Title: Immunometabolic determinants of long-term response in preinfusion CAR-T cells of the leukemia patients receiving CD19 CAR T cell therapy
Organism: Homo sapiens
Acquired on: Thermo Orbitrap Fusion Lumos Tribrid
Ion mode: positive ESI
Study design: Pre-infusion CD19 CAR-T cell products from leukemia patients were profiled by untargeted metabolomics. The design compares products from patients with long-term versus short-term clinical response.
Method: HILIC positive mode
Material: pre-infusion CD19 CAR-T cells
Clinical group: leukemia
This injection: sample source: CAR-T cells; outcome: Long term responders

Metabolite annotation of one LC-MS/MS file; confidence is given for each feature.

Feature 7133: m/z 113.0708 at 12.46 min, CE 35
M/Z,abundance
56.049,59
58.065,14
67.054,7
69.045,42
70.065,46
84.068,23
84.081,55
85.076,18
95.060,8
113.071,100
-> The ion is C5H9N2O+.
Assigned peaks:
56.049 C3H6N+ (C2H3NO lost)
58.065 C3H8N+ (C2HNO lost)
69.045 C3H5N2+ (C2H4O lost)
70.065 C4H8N+ (HNCO lost)
85.076 C4H9N2+ (CO lost)
95.060 C5H7N2+ (H2O lost)
113.071 precursor

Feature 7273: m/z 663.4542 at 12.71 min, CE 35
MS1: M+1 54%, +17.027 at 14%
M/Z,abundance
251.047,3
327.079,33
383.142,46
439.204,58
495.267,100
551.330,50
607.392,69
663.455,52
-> [M+H]+ of C42H63O4P. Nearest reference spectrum Tris(2,4-di-tert-butylphenyl)phosphate, CC(C)(C)c1ccc(OP(=O)(Oc2ccc(C(C)(C)C)cc2C(C)(C)C)Oc2ccc(C(C)(C)C)cc2C(C)(C)C)c(C(C)(C)C)c1; the fit is partial, so an isomer is as likely. Compound class: Organic acids and derivatives / Organic phosphoric acids and derivatives.
Assigned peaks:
383.142 C22H24O4P+
439.204 C26H32O4P+
495.267 C30H40O4P+ (C12H24 lost)
551.330 C34H48O4P+ (C8H16 lost)
607.392 C38H56O4P+ (C4H8 lost)
663.455 precursor

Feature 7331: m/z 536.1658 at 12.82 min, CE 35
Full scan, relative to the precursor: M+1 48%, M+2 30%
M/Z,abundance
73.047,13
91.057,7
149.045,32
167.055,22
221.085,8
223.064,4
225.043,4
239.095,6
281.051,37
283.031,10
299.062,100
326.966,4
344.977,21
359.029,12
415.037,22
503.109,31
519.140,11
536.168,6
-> Unassigned.

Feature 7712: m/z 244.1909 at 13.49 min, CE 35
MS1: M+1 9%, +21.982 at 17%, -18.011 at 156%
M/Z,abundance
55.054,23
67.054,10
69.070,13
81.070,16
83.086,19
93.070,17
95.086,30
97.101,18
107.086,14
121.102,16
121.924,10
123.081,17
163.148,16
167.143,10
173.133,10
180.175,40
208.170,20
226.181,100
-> Ion C13H26NO3+, likely [M+H]+ of C13H25NO3; structure open. Class: Fatty Acyls.
Candidates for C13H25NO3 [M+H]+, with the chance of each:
0.21 13-amino-13-oxotridecanoic acid, NC(=O)CCCCCCCCCCCC(=O)O (in silico)
0.79 none of these
Assigned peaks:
55.054 C4H7+ (C9H19NO3 lost)
67.054 C5H7+ (C8H19NO3 lost)
69.070 C5H9+ (C8H17NO3 lost)
81.070 C6H9+ (C7H17NO3 lost)
83.086 C6H11+ (C7H15NO3 lost)
93.070 C7H9+ (C6H17NO3 lost)
95.086 C7H11+ (C6H15NO3 lost)
97.101 C7H13+ (C6H13NO3 lost)
107.086 C8H11+ (C5H15NO3 lost)
121.102 C9H13+ (C4H13NO3 lost)
123.081 C8H11O+ (C5H15NO2 lost)
163.148 C12H19+ (CH7NO3 lost)
167.143 C11H19O+ (C2H7NO2 lost)
173.133 C13H17+ (H9NO3 lost)
180.175 C12H22N+ (CH2O2 + H2O lost)
208.170 C13H22NO+ (2 H2O lost)
226.181 C13H24NO2+ (H2O lost)

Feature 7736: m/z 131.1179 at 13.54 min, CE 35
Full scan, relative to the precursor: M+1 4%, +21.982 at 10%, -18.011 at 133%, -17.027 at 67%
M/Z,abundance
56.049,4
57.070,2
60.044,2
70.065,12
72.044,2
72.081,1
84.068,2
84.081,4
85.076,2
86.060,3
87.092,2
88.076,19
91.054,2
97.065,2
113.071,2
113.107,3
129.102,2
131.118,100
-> The ion is C6H15N2O+. Class: Diazinanes. Possibly formed in the source.
Assigned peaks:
56.049 C3H6N+ (C3H9NO lost)
57.070 C4H9+ (C2H6N2O lost)
60.044 C2H6NO+ (C4H9N lost)
70.065 C4H8N+ (C2H7NO lost)
72.044 C3H6NO+ (C3H9N lost)
72.081 C4H10N+ (C2H5NO lost)
84.081 C5H10N+ (CH5NO lost)
85.076 C4H9N2+ (C2H6O lost)
86.060 C4H8NO+ (C2H7N lost)
87.092 C4H11N2+ (C2H4O lost)
88.076 C4H10NO+ (C2H5N lost)
113.107 C6H13N2+ (H2O lost)
131.118 precursor

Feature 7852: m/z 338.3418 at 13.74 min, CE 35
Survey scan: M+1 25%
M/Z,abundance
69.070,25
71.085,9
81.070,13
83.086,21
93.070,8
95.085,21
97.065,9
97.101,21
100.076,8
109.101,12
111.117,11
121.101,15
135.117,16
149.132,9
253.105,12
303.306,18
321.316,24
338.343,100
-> [M+H]+ of C22H43NO. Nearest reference: FA 22:1 amide; the fit is partial. Double-bond position and branching are not determined. Compound class: fatty acid amide.
Assigned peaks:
69.070 C5H9+
71.085 C5H11+
81.070 C6H9+
83.086 C6H11+
93.070 C7H9+
95.085 C7H11+
97.065 C6H9O+
97.101 C7H13+
100.076 C5H10NO+
109.101 C8H13+
111.117 C8H15+
121.101 C9H13+
135.117 C10H15+
149.132 C11H17+ (C11H27NO lost)
321.316 C22H41O+ (NH3 lost)
338.343 precursor

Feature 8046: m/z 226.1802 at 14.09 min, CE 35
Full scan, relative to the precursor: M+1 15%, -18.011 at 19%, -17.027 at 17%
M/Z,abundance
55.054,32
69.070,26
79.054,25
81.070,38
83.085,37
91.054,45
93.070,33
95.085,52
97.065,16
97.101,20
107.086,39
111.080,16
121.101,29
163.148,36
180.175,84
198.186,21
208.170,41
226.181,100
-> The ion is C13H24NO2+.
Assigned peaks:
55.054 C4H7+ (C9H17NO2 lost)
69.070 C5H9+ (C8H15NO2 lost)
79.054 C6H7+ (C7H17NO2 lost)
81.070 C6H9+ (C7H15NO2 lost)
83.085 C6H11+ (C7H13NO2 lost)
91.054 C7H7+ (C6H17NO2 lost)
93.070 C7H9+ (C6H15NO2 lost)
95.085 C7H11+ (C6H13NO2 lost)
97.065 C6H9O+ (C7H15NO lost)
97.101 C7H13+ (C6H11NO2 lost)
107.086 C8H11+ (C5H13NO2 lost)
111.080 C7H11O+ (C6H13NO lost)
121.101 C9H13+ (C4H11NO2 lost)
163.148 C12H19+ (CH5NO2 lost)
180.175 C12H22N+ (CH2O2 lost)
198.186 C12H24NO+ (CO lost)
208.170 C13H22NO+ (H2O lost)
226.181 precursor

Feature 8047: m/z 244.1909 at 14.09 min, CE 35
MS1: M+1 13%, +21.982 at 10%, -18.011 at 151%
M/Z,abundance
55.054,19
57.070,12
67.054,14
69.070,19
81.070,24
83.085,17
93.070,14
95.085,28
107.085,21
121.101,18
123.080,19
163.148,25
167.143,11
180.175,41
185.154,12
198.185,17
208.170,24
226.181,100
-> Ion C13H26NO3+, likely [M+H]+ of C13H25NO3; structure open. Class: Fatty Acyls.
Candidates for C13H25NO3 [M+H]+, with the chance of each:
0.21 13-amino-13-oxotridecanoic acid, NC(=O)CCCCCCCCCCCC(=O)O (in silico)
0.79 none of these
Assigned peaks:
55.054 C4H7+ (C9H19NO3 lost)
57.070 C4H9+ (C9H17NO3 lost)
67.054 C5H7+ (C8H19NO3 lost)
69.070 C5H9+ (C8H17NO3 lost)
81.070 C6H9+ (C7H17NO3 lost)
83.085 C6H11+ (C7H15NO3 lost)
93.070 C7H9+ (C6H17NO3 lost)
95.085 C7H11+ (C6H15NO3 lost)
107.085 C8H11+ (C5H15NO3 lost)
121.101 C9H13+ (C4H13NO3 lost)
123.080 C8H11O+ (C5H15NO2 lost)
163.148 C12H19+ (CH7NO3 lost)
167.143 C11H19O+ (C2H7NO2 lost)
180.175 C12H22N+ (CH2O2 + H2O lost)
185.154 C11H21O2+ (C2H5NO lost)
198.185 C12H24NO+ (CH2O2 lost)
208.170 C13H22NO+ (2 H2O lost)
226.181 C13H24NO2+ (H2O lost)

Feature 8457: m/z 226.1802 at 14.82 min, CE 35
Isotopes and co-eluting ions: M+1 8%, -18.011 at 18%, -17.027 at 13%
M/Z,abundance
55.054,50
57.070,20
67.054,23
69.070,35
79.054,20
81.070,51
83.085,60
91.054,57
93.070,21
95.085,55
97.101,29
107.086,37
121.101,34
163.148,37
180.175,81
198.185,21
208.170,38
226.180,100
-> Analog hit: FA 13:1;O2 | [M+H-H2O]+ | delta -0.9840 | +HN -O. 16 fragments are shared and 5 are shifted. Ion formula C13H24NO2+. The scaffold is a hypothesis.
Assigned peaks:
55.054 C4H7+ (C9H17NO2 lost)
57.070 C4H9+ (C9H15NO2 lost)
67.054 C5H7+ (C8H17NO2 lost)
69.070 C5H9+ (C8H15NO2 lost)
79.054 C6H7+ (C7H17NO2 lost)
81.070 C6H9+ (C7H15NO2 lost)
83.085 C6H11+ (C7H13NO2 lost)
93.070 C7H9+ (C6H15NO2 lost)
95.085 C7H11+ (C6H13NO2 lost)
97.101 C7H13+ (C6H11NO2 lost)
107.086 C8H11+ (C5H13NO2 lost)
121.101 C9H13+ (C4H11NO2 lost)
163.148 C12H19+ (CH5NO2 lost)
180.175 C12H22N+ (CH2O2 lost)
226.180 precursor
